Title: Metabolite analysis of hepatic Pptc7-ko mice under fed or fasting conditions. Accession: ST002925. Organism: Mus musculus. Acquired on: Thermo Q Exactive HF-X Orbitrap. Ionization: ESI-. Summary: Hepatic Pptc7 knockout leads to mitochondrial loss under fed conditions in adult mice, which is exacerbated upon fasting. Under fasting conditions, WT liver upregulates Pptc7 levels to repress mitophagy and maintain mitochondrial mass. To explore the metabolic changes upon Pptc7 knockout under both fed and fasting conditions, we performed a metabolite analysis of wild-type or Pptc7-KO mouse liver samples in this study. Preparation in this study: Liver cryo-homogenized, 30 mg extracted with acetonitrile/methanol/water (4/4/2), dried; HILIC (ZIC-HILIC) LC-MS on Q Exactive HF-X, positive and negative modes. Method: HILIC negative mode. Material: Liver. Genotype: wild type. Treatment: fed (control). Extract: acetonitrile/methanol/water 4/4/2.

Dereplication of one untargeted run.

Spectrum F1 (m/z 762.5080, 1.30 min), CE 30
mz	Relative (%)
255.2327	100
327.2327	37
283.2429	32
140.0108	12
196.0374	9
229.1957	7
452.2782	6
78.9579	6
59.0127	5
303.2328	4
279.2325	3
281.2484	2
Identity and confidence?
Lipid: PE 16:0_22:6 (C43H74NO8P, [M-H]-).
Peak assignments: m/z 452.2782 C28H38NO4-; m/z 229.1957 C17H25-; m/z 196.0374 C5H11NO5P-; m/z 140.0108 C2H7NO4P-; m/z 78.9579 O3P-; m/z 59.0127 C2H3O2-

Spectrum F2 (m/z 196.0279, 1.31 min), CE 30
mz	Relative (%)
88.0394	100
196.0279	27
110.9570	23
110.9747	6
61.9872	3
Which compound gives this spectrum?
Ion formula probably C5H10NO5S-.
Possible structures for C5H11NO5S [M-H]- (probability): 0.46 Tauropine, CC(NCCS(=O)(=O)O)C(=O)O; 0.54 none of these
Peak assignments: m/z 196.0279 C5H10NO5S- (precursor); m/z 110.9747 CH3O4S-; m/z 88.0394 C3H6NO2-

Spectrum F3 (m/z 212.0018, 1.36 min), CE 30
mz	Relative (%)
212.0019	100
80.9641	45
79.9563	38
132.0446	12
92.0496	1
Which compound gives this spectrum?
Ion formula C8H6NO4S-; adduct and structure open.
Peak assignments: m/z 212.0019 C8H6NO4S- (precursor); m/z 132.0446 C8H6NO-; m/z 80.9641 HO3S-

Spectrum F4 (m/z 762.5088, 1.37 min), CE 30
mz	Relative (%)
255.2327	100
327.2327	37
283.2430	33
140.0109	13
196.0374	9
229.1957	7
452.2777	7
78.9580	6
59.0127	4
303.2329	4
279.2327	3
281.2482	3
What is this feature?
Level 3: PE 16:0_22:6 | C43H74NO8P | [M-H]-. Chain lengths come from the fragments; sn-positions and double-bond positions are open.
Peak assignments: m/z 452.2777 C28H38NO4-; m/z 229.1957 C17H25-; m/z 196.0374 C5H11NO5P-; m/z 140.0109 C2H7NO4P-; m/z 78.9580 O3P-; m/z 59.0127 C2H3O2-

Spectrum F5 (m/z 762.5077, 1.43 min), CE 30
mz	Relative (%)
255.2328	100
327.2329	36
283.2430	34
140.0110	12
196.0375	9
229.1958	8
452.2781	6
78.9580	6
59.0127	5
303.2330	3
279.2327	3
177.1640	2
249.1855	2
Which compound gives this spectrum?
Fragments are those of a phosphatidylethanolamine. Mass fits PE 16:0_22:6, C43H74NO8P, as [M-H]-. Double-bond positions are not determined.
Peak assignments: m/z 452.2781 C28H38NO4-; m/z 196.0375 C5H11NO5P-; m/z 140.0110 C2H7NO4P-; m/z 78.9580 O3P-; m/z 59.0127 C2H3O2-

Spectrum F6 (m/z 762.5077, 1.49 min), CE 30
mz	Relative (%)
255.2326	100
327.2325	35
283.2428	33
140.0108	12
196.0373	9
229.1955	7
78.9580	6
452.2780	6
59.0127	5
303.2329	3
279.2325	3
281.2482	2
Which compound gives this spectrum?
PE 16:0_22:6, C43H74NO8P, [M-H]-; phosphatidylethanolamine by its class-specific fragments. Double-bond positions are not determined.
Peak assignments: m/z 452.2780 C28H38NO4-; m/z 229.1955 C17H25-; m/z 196.0373 C5H11NO5P-; m/z 140.0108 C2H7NO4P-; m/z 78.9580 O3P-; m/z 59.0127 C2H3O2-

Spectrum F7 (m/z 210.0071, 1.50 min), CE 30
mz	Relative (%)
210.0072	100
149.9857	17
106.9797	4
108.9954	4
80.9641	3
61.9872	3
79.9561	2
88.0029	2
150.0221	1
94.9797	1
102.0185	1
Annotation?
Ion formula C5H8NO6S-; adduct and structure open. Likely class: Carboxylic acids and derivatives.
Peak assignments: m/z 210.0072 C5H8NO6S- (precursor); m/z 149.9857 C3H4NO4S-; m/z 108.9954 C2H5O3S-; m/z 106.9797 C2H3O3S-; m/z 102.0185 C3H4NO3-; m/z 94.9797 CH3O3S-; m/z 88.0029 C2H2NO3-; m/z 80.9641 HO3S-

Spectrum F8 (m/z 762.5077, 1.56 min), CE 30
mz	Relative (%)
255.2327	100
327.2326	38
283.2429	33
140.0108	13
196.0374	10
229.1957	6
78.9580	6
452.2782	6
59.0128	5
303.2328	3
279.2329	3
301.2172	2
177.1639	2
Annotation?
Lipid: PE 16:0_22:6 (C43H74NO8P, [M-H]-).
Peak assignments: m/z 452.2782 C28H38NO4-; m/z 229.1957 C17H25-; m/z 196.0374 C5H11NO5P-; m/z 140.0108 C2H7NO4P-; m/z 78.9580 O3P-; m/z 59.0128 C2H3O2-

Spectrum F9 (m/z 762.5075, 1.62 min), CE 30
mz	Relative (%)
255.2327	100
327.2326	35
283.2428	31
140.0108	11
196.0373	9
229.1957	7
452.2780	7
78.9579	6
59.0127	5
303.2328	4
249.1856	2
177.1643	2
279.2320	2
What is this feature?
[M-H]- of PE 16:0_22:6, C43H74NO8P (rule-based lipid annotation).
Peak assignments: m/z 452.2780 C28H38NO4-; m/z 229.1957 C17H25-; m/z 196.0373 C5H11NO5P-; m/z 140.0108 C2H7NO4P-; m/z 78.9579 O3P-; m/z 59.0127 C2H3O2-

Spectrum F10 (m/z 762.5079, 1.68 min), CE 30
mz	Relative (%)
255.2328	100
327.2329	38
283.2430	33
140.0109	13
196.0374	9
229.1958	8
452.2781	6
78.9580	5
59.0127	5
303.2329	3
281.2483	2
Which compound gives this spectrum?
PE 16:0_22:6, C43H74NO8P, [M-H]-; phosphatidylethanolamine by its class-specific fragments. Double-bond positions are not determined.
Peak assignments: m/z 452.2781 C28H38NO4-; m/z 196.0374 C5H11NO5P-; m/z 140.0109 C2H7NO4P-; m/z 78.9580 O3P-; m/z 59.0127 C2H3O2-

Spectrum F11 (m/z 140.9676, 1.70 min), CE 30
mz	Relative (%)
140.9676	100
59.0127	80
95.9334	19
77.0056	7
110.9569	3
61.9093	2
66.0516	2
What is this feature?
Ion formula C2H5O3S2-; adduct and structure open.
Peak assignments: m/z 140.9676 C2H5O3S2- (precursor); m/z 110.9569 CH3O2S2-; m/z 77.0056 C2H5OS-; m/z 59.0127 C2H3O2-

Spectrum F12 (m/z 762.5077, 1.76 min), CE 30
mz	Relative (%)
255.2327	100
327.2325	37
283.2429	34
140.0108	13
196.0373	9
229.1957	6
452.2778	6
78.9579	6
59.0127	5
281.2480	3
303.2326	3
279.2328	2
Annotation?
PE 16:0_22:6, C43H74NO8P, [M-H]-; phosphatidylethanolamine by its class-specific fragments. Double-bond positions are not determined.
Peak assignments: m/z 452.2778 C28H38NO4-; m/z 229.1957 C17H25-; m/z 196.0373 C5H11NO5P-; m/z 140.0108 C2H7NO4P-; m/z 78.9579 O3P-; m/z 59.0127 C2H3O2-

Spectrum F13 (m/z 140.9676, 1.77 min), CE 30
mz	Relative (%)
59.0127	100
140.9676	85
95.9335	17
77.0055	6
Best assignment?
Ion formula C2H5O3S2-; adduct and structure open.
Peak assignments: m/z 140.9676 C2H5O3S2- (precursor); m/z 77.0055 C2H5OS-; m/z 59.0127 C2H3O2-

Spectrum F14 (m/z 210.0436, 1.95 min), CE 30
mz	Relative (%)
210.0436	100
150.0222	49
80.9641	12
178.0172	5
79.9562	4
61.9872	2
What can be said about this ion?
Ion formula C6H12NO5S-; adduct and structure open.
Peak assignments: m/z 210.0436 C6H12NO5S- (precursor); m/z 178.0172 C5H8NO4S-; m/z 150.0222 C4H8NO3S-; m/z 80.9641 HO3S-

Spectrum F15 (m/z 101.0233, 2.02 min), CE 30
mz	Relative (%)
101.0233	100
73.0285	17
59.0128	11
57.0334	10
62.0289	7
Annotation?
Ion formula C4H5O3-; adduct and structure open.
Peak assignments: m/z 101.0233 C4H5O3- (precursor); m/z 73.0285 C3H5O2-; m/z 59.0128 C2H3O2-; m/z 57.0334 C3H5O-

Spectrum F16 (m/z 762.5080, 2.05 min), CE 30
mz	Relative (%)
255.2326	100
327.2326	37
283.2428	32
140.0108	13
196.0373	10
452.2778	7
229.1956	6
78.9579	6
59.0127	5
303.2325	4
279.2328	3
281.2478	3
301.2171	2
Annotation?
Lipid: PE 16:0_22:6 (C43H74NO8P, [M-H]-).
Peak assignments: m/z 452.2778 C28H38NO4-; m/z 229.1956 C17H25-; m/z 196.0373 C5H11NO5P-; m/z 140.0108 C2H7NO4P-; m/z 78.9579 O3P-; m/z 59.0127 C2H3O2-

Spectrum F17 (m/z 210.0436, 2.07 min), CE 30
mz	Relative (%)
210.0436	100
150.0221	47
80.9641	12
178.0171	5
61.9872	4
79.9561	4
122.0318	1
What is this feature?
Ion formula C6H12NO5S-; adduct and structure open.
Peak assignments: m/z 210.0436 C6H12NO5S- (precursor); m/z 178.0171 C5H8NO4S-; m/z 150.0221 C4H8NO3S-; m/z 80.9641 HO3S-

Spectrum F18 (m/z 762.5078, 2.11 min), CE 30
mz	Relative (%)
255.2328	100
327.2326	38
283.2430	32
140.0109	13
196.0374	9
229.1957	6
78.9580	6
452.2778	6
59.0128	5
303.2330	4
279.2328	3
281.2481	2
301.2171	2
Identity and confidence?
Fragments are those of a phosphatidylethanolamine. Mass fits PE 16:0_22:6, C43H74NO8P, as [M-H]-. Double-bond positions are not determined.
Peak assignments: m/z 452.2778 C28H38NO4-; m/z 229.1957 C17H25-; m/z 196.0374 C5H11NO5P-; m/z 140.0109 C2H7NO4P-; m/z 78.9580 O3P-; m/z 59.0128 C2H3O2-

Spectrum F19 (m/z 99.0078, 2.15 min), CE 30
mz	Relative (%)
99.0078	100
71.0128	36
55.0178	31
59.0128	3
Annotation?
Ion formula C4H3O3-; adduct and structure open.
Peak assignments: m/z 99.0078 C4H3O3- (precursor); m/z 71.0128 C3H3O2-; m/z 55.0178 C3H3O-

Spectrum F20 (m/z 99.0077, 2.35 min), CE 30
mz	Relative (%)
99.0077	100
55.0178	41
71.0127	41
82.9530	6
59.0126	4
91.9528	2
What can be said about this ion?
Ion formula C4H3O3-; adduct and structure open.
Peak assignments: m/z 99.0077 C4H3O3- (precursor); m/z 71.0127 C3H3O2-; m/z 55.0178 C3H3O-
